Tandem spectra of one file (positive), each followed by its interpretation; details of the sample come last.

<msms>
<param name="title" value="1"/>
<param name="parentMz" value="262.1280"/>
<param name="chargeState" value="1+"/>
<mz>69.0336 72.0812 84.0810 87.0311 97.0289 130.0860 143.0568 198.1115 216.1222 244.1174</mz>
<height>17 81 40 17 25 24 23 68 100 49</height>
<ion>"C4H5O+" "C4H10N+" "C5H10N+" "" "C5H5O2+" "C6H12NO2+" "" "C10H16NO3+ (loss of CH2O2 + H2O)" "C10H18NO4+ (loss of CH2O2)" "C11H18NO5+ (loss of H2O)"</ion>
</msms>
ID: Ion formula C11H20NO6+; adduct and structure open. (p = 1.00). Observed at 28.7 min.

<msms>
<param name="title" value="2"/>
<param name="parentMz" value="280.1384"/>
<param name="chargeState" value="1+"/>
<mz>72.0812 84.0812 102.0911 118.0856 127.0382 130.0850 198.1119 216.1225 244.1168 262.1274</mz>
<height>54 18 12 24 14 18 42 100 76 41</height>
<ion>"C4H10N+" "C5H10N+" "C5H12NO+" "C5H12NO2+" "" "" "C10H16NO3+ (loss of CH6O4)" "C10H18NO4+ (loss of CH2O2 + H2O)" "C11H18NO5+ (loss of 2 H2O)" "C11H20NO6+ (loss of H2O)"</ion>
</msms>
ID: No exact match. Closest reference: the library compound, CC(C)(C)C(N)C(=O)OCC(=O)C(O)C(O)C(O)CO ([M+H]+ 294.1547), shifted by -14.0157 (-CH2). That gives C11H21NO7 ([M+H]+). Suggests one CH2 fewer (demethylated form or lower homolog). The formula is firmer than the structure. Observed at 28.7 min.

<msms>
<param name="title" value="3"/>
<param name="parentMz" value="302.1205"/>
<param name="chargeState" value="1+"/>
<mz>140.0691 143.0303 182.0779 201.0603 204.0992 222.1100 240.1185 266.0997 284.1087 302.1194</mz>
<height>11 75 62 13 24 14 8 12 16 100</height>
<ion>"" "C4H8NaO4+" "C7H13NNaO3+" "" "" "C10H17NNaO3+ (loss of CH4O4)" "" "" "C11H19NNaO6+ (loss of H2O)" "C11H21NNaO7+ (precursor)"</ion>
</msms>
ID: C11H21NNaO7+; most likely C11H21NO7 as [M+Na]+. No structure assigned. (p = 0.95). Observed at 28.9 min.
Possible structures for C11H21NO7 [M+Na]+ (probability): CC(C)C(NC(C=O)C(O)C(O)C(O)CO)C(=O)O (13%); N-(1-deoxy-fructopyranos-1-yl)-valine betaine, CC(C)C(NCC1(O)OCC(O)C(O)C1O)C(=O)O (5%); none of these (82%)

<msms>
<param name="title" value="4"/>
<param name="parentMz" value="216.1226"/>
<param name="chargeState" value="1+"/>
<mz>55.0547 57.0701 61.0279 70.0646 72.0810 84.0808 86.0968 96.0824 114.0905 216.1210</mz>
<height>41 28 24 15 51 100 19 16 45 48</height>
<ion>"C4H7+" "C4H9+" "C2H5O2+" "C4H8N+" "C4H10N+" "C5H10N+" "C5H12N+" "" "C6H12NO+" "C10H18NO4+ (precursor)"</ion>
</msms>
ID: Ion formula C10H18NO4+; adduct and structure open. (p = 0.99). Observed at 29.0 min.

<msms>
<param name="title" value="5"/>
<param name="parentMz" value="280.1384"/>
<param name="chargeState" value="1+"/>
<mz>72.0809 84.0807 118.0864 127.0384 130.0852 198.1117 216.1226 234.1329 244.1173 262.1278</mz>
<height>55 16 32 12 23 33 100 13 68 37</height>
<ion>"C4H10N+" "C5H10N+" "C5H12NO2+" "" "C6H12NO2+" "C10H16NO3+ (loss of CH6O4)" "C10H18NO4+ (loss of CH2O2 + H2O)" "C10H20NO5+ (loss of CH2O2)" "C11H18NO5+ (loss of 2 H2O)" "C11H20NO6+ (loss of H2O)"</ion>
</msms>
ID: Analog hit: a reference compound | CC(C)(C)C(N)C(=O)OCC(=O)C(O)C(O)C(O)CO | [M+H]+ | delta -14.0157 | -CH2. That gives C11H21NO7 ([M+H]+). Probably one CH2 fewer (demethylated form or lower homolog); the site is not known. Treat the relationship as a lead only. Observed at 29.3 min.

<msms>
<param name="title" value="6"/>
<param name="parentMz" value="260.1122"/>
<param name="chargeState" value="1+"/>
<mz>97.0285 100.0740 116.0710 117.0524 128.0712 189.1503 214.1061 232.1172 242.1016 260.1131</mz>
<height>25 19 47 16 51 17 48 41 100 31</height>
<ion>"C5H5O2+" "" "C5H10NO2+" "" "C6H10NO2+" "" "C10H16NO4+ (loss of CH2O2)" "C10H18NO5+ (loss of CO)" "C11H16NO5+ (loss of H2O)" "C11H18NO6+ (precursor)"</ion>
</msms>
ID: Ion formula C11H18NO6+; adduct and structure open. (p = 1.00). Observed at 29.7 min.

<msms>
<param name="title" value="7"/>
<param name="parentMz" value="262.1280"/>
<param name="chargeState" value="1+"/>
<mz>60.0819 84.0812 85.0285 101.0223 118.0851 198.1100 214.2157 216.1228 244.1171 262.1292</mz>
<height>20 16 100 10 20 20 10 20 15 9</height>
<ion>"" "C5H10N+" "C4H5O2+" "C4H5O3+" "" "" "" "C10H18NO4+ (loss of CH2O2)" "C11H18NO5+ (loss of H2O)" "C11H20NO6+ (precursor)"</ion>
</msms>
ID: acylcarnitine; CAR 4:1;O2; C11H19NO6; [M+H]+. The places of the oxygens and of any double bond are not determined. Observed at 29.8 min.

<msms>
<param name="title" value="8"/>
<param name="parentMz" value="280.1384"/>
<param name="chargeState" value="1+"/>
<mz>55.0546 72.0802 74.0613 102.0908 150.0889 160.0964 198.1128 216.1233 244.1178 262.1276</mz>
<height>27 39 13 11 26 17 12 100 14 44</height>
<ion>"C4H7+" "C4H10N+" "" "C5H12NO+" "" "C7H14NO3+" "C10H16NO3+ (loss of CH6O4)" "C10H18NO4+ (loss of CH2O2 + H2O)" "C11H18NO5+ (loss of 2 H2O)" "C11H20NO6+ (loss of H2O)"</ion>
</msms>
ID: C11H22NO7+; most likely C11H21NO7 as [M+H]+. No structure assigned. Class: Carboxylic acids and derivatives. (p = 0.99). Observed at 29.8 min.
Possible structures for C11H21NO7 [M+H]+ (probability): CC(C)C(NC(C=O)C(O)C(O)C(O)CO)C(=O)O (29%); CC(C)C(NCC(=O)C(O)C(O)C(O)CO)C(=O)O (17%); N-(1-Deoxy-1-fructosyl)valine, CC(C)C(NCC1(O)OC(CO)C(O)C1O)C(=O)O (8%); CC(C)C(N)C(=O)OC(C=O)C(O)C(O)C(O)CO (4%); N-(1-deoxy-fructopyranos-1-yl)-valine betaine, CC(C)C(NCC1(O)OCC(O)C(O)C1O)C(=O)O (4%); none of these (38%)

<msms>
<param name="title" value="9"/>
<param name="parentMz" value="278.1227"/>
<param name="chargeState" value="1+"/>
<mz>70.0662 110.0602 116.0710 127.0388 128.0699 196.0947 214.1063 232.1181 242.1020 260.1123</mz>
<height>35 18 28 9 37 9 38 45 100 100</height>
<ion>"" "C6H8NO+" "C5H10NO2+" "C6H7O3+" "C6H10NO2+" "" "C10H16NO4+ (loss of CH2O2 + H2O)" "C10H18NO5+ (loss of CH2O2)" "C11H16NO5+ (loss of 2 H2O)" "C11H18NO6+ (loss of H2O)"</ion>
</msms>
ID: C11H20NO7+; most likely C11H19NO7 as [M+H]+. No structure assigned. Class: Carboxylic acids and derivatives. (p = 0.96). Observed at 30.2 min.
Possible structures for C11H19NO7 [M+H]+ (probability): N-(1-Deoxy-1-fructosyl)proline, O=C(O)C1CCCN1CC1(O)OC(CO)C(O)C1O (27%); O=C(O)C1CCCN1CC1(O)OCC(O)C(O)C1O (16%); O=C(OCC1OC(O)C(O)C(O)C1O)C1CCCN1 (4%); O=CC(O)C(O)C(O)C(O)CN1CCCC1C(=O)O (in silico) (4%); none of these (49%)

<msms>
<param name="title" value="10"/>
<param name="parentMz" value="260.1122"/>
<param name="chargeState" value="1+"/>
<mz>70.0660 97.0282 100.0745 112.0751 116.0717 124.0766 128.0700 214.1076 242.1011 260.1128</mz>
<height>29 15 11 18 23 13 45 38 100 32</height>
<ion>"C4H8N+" "C5H5O2+" "" "C6H10NO+" "" "" "C6H10NO2+" "C10H16NO4+ (loss of CH2O2)" "C11H16NO5+ (loss of H2O)" "C11H18NO6+ (precursor)"</ion>
</msms>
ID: Ion formula C11H18NO6+; adduct and structure open. (p = 1.00). Observed at 30.3 min.

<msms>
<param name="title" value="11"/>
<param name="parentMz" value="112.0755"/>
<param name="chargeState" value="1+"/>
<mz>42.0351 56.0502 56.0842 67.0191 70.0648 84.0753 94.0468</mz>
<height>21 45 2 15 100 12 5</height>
<ion>"" "C3H6N+ (loss of C3H4O)" "" "" "C4H8N+ (loss of C2H2O)" "" ""</ion>
</msms>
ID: C6H10NO+; most likely C6H9NO as [M+H]+. No structure assigned. (p = 0.95). Observed at 30.8 min.
Possible structures for C6H9NO [M+H]+ (probability): Cc1nc(C)c(C)o1 (10%); N-methyl-N-prop-2-ynylacetamide, C#CCN(C)C(C)=O (5%); none of these (85%)

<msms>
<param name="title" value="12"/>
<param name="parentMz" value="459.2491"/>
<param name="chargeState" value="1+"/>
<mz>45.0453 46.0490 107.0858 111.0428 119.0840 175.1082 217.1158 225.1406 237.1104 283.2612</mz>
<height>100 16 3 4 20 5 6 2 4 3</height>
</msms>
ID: Not annotated. Observed at 31.5 min.

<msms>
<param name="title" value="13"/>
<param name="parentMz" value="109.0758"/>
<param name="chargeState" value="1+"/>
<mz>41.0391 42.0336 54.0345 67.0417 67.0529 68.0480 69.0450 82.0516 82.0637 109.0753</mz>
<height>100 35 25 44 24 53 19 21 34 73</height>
<ion>"C3H5+ (loss of C3H4N2)" "C2H4N+ (loss of C4H5N)" "C3H4N+ (loss of C3H5N)" "" "" "" "C3H5N2+ (loss of C3H4)" "" "" "C6H9N2+ (precursor)"</ion>
</msms>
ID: Ion formula C6H9N2+; adduct and structure open. (p = 1.00). Observed at 31.8 min.

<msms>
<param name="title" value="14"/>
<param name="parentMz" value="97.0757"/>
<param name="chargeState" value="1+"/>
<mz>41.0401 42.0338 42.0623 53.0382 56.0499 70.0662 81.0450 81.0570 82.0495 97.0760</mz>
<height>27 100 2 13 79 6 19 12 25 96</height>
<ion>"" "C2H4N+ (loss of C3H5N)" "" "C4H5+ (loss of CH4N2)" "C3H6N+ (loss of C2H3N)" "" "C4H5N2+ (loss of CH4)" "" "" "C5H9N2+ (precursor)"</ion>
</msms>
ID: Ion formula C5H9N2+; adduct and structure open. (p = 0.99). Observed at 31.9 min.

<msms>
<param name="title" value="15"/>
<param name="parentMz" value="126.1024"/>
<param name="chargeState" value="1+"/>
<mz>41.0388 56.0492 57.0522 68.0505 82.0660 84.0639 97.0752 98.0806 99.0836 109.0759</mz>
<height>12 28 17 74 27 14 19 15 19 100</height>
<ion>"C3H5+ (loss of C3H7N3)" "C3H6N+ (loss of C3H6N2)" "" "" "C5H8N+ (loss of CH4N2)" "" "C5H9N2+ (loss of CH3N)" "" "" "C6H9N2+ (loss of NH3)"</ion>
</msms>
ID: C6H12N3+; most likely C6H11N3 as [M+H]+. No structure assigned. Class: Organonitrogen compounds. (p = 0.92). Observed at 32.3 min.

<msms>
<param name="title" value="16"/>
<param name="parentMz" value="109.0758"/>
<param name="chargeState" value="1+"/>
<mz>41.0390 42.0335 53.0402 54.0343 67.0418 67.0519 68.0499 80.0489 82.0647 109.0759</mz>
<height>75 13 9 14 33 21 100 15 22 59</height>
<ion>"C3H5+ (loss of C3H4N2)" "C2H4N+ (loss of C4H5N)" "" "C3H4N+ (loss of C3H5N)" "" "" "C4H6N+ (loss of C2H3N)" "C5H6N+ (loss of CH3N)" "C5H8N+ (loss of HCN)" "C6H9N2+ (precursor)"</ion>
</msms>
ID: Ion formula C6H9N2+; adduct and structure open. (p = 1.00) Possibly an in-source product of scan 15. Observed at 32.3 min.

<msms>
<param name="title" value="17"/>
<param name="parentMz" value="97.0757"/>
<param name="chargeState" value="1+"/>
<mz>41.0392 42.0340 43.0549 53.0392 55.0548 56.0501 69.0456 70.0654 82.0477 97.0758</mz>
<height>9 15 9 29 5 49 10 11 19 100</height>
<ion>"C3H5+ (loss of C2H4N2)" "C2H4N+ (loss of C3H5N)" "C3H7+ (loss of C2H2N2)" "C4H5+ (loss of CH4N2)" "C4H7+ (loss of CH2N2)" "C3H6N+ (loss of C2H3N)" "C3H5N2+ (loss of C2H4)" "C4H8N+ (loss of HCN)" "" "C5H9N2+ (precursor)"</ion>
</msms>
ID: Ion formula C5H9N2+; adduct and structure open. (p = 0.99). Observed at 32.4 min.

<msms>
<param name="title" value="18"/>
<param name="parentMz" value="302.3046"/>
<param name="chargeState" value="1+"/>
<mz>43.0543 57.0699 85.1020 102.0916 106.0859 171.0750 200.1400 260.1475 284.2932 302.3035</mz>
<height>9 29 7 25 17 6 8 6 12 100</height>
<ion>"C3H7+" "C4H9+" "C6H13+" "C5H12NO+" "C4H12NO2+" "" "" "" "C18H38NO+ (loss of H2O)" "C18H40NO2+ (precursor)"</ion>
</msms>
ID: C18H40NO2+; most likely C18H39NO2 as [M+H]+. No structure assigned. (p = 0.88). Observed at 32.5 min.

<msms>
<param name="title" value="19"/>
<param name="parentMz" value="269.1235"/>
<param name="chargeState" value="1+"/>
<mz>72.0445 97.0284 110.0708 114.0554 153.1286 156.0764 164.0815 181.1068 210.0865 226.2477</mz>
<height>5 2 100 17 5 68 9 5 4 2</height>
<ion>"C3H6NO+" "" "C5H8N3+ histidine immonium" "C5H8NO2+" "" "C6H10N3O2+" "C8H10N3O+" "" "C9H12N3O3+ (loss of C2H5NO)" ""</ion>
</msms>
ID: [M+H]+ of N-Acetyl-L-carnosine (C11H16N4O4); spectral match. CC(=O)NCCC(=O)NC(Cc1cnc[nH]1)C(=O)O Regioisomers cannot be ruled out by MS2. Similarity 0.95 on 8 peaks. Observed at 33.0 min.

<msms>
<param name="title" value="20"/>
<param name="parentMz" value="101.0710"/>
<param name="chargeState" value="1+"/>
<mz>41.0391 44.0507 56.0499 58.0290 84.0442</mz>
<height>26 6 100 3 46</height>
<ion>"C3H5+ (loss of CH4N2O)" "" "C3H6N+ (loss of CH3NO)" "" "C4H6NO+ (loss of NH3)"</ion>
</msms>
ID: Ion formula C4H9N2O+; adduct and structure open. (p = 1.00). Observed at 33.2 min.

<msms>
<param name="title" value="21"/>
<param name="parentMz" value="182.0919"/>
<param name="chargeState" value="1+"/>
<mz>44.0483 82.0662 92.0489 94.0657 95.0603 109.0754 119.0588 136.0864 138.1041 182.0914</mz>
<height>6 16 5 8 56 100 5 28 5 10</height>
<ion>"" "" "C6H6N+ (loss of C2H6N2O2)" "C6H8N+ (loss of C2H4N2O2)" "C5H7N2+ (loss of C3H5NO2)" "C6H9N2+ (loss of C2H3NO2)" "" "C7H10N3+ (loss of CH2O2)" "" "C8H12N3O2+ (precursor)"</ion>
</msms>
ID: C8H12N3O2+; most likely C8H11N3O2 as [M+H]+. No structure assigned. (p = 0.98). Observed at 33.3 min.
Possible structures for C8H11N3O2 [M+H]+ (probability): CC1NC(C(=O)O)Cc2[nH]cnc21 (36%); CC1(C(=O)O)Cc2nc[nH]c2CN1 (10%); CC1(C(=O)O)NCCc2[nH]cnc21 (4%); Cn1cnc2c1CC(C(=O)O)NC2 (3%); none of these (47%)

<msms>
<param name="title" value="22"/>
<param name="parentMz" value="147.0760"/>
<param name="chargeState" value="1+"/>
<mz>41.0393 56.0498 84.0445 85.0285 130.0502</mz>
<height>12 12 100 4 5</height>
<ion>"C3H5+" "C3H6N+ (loss of C2H5NO3)" "C4H6NO+ (loss of CH5NO2)" "C4H5O2+ (loss of CH6N2O)" "C5H8NO3+ (loss of NH3)"</ion>
</msms>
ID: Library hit: Glutamine; C5H10N2O3; [M+H]+; NC(CCC(=N)O)C(=O)O. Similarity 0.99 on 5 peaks. Observed at 33.6 min.

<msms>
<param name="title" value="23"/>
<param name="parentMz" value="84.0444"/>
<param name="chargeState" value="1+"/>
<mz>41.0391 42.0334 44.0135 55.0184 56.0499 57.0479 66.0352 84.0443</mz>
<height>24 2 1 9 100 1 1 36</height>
<ion>"C3H5+ (loss of HNCO)" "" "" "C3H3O+ (loss of CH3N)" "C3H6N+ (loss of CO)" "" "" "C4H6NO+ (precursor)"</ion>
</msms>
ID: Ion formula C4H6NO+; adduct and structure open. (p = 1.00). Observed at 33.7 min.

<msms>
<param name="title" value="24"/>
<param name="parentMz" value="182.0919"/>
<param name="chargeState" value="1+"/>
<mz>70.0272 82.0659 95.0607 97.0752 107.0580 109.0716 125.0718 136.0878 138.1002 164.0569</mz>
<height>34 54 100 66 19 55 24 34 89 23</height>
<ion>"" "C5H8N+" "C5H7N2+ (loss of C3H5NO2)" "C5H9N2+ (loss of C3H3NO2)" "" "" "C6H9N2O+ (loss of C2H3NO)" "C7H10N3+ (loss of CH2O2)" "" "C8H8N2O2+•"</ion>
</msms>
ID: C8H12N3O2+; most likely C8H11N3O2 as [M+H]+. No structure assigned. (p = 0.98). Observed at 33.9 min.
Possible structures for C8H11N3O2 [M+H]+ (probability): Cn1cnc2c1CC(C(=O)O)NC2 (5%); CC1NC(C(=O)O)Cc2cncn21 (4%); 5,6-dimethyl-3-(methylamino)pyrazine-2-carboxylic acid, CNc1nc(C)c(C)nc1C(=O)O (3%); none of these (88%)

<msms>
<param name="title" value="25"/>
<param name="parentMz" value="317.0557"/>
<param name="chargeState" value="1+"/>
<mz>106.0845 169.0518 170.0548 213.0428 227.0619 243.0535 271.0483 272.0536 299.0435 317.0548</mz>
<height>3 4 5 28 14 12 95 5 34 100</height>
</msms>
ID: No confident match or formula. Observed at 33.9 min.

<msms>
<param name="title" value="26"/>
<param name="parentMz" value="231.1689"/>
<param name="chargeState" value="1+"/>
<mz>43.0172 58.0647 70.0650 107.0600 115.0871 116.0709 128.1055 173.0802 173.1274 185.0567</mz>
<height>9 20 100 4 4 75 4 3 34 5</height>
<ion>"C2H3O+" "C3H8N+" "C4H8N+" "C6H7N2+" "" "C5H10NO2+" "" "" "C8H17N2O2+ (loss of C3H6O)" ""</ion>
</msms>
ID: Ion formula C11H23N2O3+; adduct and structure open. (p = 0.98). Observed at 34.3 min.

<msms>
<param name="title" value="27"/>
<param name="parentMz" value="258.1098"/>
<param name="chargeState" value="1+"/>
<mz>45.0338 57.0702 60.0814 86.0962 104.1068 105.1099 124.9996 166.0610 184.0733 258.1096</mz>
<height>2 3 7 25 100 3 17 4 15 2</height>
<ion>"C2H5O+" "" "C3H10N+" "C5H12N+" "C5H14NO+" "" "C2H6O4P+" "" "C5H15NO4P+ (loss of C3H6O2)" "C8H21NO6P+ (precursor)"</ion>
</msms>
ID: [M+H]+ of Glycero-3-phosphocholine (C8H20NO6P); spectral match. C[N+](C)(C)CCOP(=O)([O-])OCC(O)CO A positional isomer or stereoisomer could give the same spectrum. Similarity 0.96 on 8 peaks. Observed at 34.4 min.

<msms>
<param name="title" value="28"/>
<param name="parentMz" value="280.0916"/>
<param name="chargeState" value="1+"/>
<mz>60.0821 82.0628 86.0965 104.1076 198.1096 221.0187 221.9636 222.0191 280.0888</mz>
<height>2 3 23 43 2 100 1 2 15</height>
<ion>"" "" "C5H12N+" "C5H14NO+ choline" "" "C5H11NaO6P+ (loss of C3H9N)" "" "" "C8H20NNaO6P+ (precursor)"</ion>
</msms>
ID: Glycero-3-phosphocholine, C[N+](C)(C)CCOP(=O)([O-])OCC(O)CO; C8H20NO6P, [M+Na]+. No standard was run. Class: Glycerophospholipids. (p = 0.98). Observed at 34.5 min.
Possible structures for C8H20NO6P [M+Na]+ (probability): Glycero-3-phosphocholine, C[N+](C)(C)CCOP(=O)([O-])OCC(O)CO (98%); none of these (2%)

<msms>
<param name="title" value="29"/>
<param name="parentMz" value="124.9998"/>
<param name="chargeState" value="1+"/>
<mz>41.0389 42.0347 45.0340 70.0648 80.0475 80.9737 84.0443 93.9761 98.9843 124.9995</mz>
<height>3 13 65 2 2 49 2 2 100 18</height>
<ion>"" "" "C2H5O+ (loss of HPO3)" "" "" "H2O3P+ (loss of C2H4O)" "" "" "H4O4P+ (loss of C2H2)" "C2H6O4P+ (precursor)"</ion>
</msms>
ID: Ion formula C2H6O4P+; adduct and structure open. May be an in-source fragment. (p = 0.99). Observed at 34.5 min.

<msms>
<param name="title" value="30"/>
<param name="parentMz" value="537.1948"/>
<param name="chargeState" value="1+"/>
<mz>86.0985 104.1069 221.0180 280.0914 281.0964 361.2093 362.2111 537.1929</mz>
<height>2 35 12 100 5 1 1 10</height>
<ion>"" "C5H14NO+" "" "C8H20NNaO6P+" "" "" "" "C16H40N2NaO12P2+ (precursor)"</ion>
</msms>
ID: Ion formula C16H40N2NaO12P2+; adduct and structure open. (p = 0.97). Observed at 34.6 min.

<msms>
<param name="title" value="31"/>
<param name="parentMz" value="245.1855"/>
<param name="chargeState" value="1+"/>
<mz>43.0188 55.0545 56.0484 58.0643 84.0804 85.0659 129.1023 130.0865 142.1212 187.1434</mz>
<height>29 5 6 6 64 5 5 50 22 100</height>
<ion>"C2H3O+" "C4H7+" "C3H6N+" "C3H8N+" "C5H10N+" "" "C6H13N2O+" "C6H12NO2+" "" "C9H19N2O2+ (loss of C3H6O)"</ion>
</msms>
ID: C12H25N2O3+; most likely C12H24N2O3 as [M+H]+. No structure assigned. (p = 0.98). Observed at 34.7 min.
Possible structures for C12H24N2O3 [M+H]+ (probability): CC(=O)CC(C)(C)NCCCCC(N)C(=O)O (in silico) (13%); none of these (87%)

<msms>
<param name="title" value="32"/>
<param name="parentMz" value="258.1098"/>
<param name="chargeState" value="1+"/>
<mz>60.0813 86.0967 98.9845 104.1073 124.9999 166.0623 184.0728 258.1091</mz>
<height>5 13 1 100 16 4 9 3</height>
<ion>"C3H10N+" "C5H12N+" "H4O4P+" "C5H14NO+" "C2H6O4P+" "C5H13NO3P+ (loss of C3H8O3)" "C5H15NO4P+ (loss of C3H6O2)" "C8H21NO6P+ (precursor)"</ion>
</msms>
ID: Putatively Glycero-3-phosphocholine (C8H20NO6P, [M+H]+): C[N+](C)(C)CCOP(=O)([O-])OCC(O)CO. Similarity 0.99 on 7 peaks. Observed at 34.9 min.

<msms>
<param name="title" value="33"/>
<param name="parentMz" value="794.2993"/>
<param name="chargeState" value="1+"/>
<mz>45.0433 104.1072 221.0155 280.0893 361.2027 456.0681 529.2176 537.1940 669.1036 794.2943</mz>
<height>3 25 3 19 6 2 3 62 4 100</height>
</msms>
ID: Unassigned. Observed at 35.0 min.

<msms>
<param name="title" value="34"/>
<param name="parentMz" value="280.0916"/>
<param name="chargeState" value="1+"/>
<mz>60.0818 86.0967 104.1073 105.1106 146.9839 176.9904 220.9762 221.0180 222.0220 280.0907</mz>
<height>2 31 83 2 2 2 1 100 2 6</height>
<ion>"" "C5H12N+" "C5H14NO+ choline" "" "C4H4O4P+" "" "" "C5H11NaO6P+ (loss of C3H9N)" "" "C8H20NNaO6P+ (precursor)"</ion>
</msms>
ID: [M+Na]+ of Glycero-3-phosphocholine (C8H20NO6P); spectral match. C[N+](C)(C)CCOP(=O)([O-])OCC(O)CO A positional isomer or stereoisomer could give the same spectrum. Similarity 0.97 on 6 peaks. Possibly an in-source product of scan 33. Observed at 35.0 min.

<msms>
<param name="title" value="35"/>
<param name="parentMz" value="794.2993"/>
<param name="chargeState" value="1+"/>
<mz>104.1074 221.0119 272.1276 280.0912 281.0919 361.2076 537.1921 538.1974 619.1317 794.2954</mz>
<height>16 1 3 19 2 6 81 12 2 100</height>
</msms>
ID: Unknown. Observed at 35.0 min.

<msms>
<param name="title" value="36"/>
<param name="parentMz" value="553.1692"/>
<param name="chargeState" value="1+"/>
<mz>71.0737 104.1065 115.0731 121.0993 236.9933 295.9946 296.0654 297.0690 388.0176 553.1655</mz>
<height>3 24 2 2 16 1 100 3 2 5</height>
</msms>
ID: Not annotated. Observed at 35.1 min.

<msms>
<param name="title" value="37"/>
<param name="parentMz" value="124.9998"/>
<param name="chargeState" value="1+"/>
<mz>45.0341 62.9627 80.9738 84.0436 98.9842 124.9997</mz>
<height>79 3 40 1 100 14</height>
<ion>"C2H5O+ (loss of HPO3)" "" "H2O3P+ (loss of C2H4O)" "" "H4O4P+ (loss of C2H2)" "C2H6O4P+ (precursor)"</ion>
</msms>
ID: Ion formula C2H6O4P+; adduct and structure open. May be an in-source fragment. (p = 0.99). Observed at 35.1 min.

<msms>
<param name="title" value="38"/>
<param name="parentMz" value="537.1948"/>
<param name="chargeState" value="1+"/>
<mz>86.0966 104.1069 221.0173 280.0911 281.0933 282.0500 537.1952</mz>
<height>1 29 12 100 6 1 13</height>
<ion>"" "C5H14NO+" "" "C8H20NNaO6P+" "" "" "C16H40N2NaO12P2+ (precursor)"</ion>
</msms>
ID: Ion formula C16H40N2NaO12P2+; adduct and structure open. (p = 0.97). Observed at 35.2 min.

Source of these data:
Sample origin: Homo sapiens
Instrument: 6545 Q-TOF LC/MS
Study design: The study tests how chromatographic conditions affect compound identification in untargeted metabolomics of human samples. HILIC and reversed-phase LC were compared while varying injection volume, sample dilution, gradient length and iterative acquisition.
Dose: 8 uL injection
Project: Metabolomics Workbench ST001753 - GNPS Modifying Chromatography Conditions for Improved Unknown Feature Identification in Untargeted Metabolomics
Tags: GNPS
Repository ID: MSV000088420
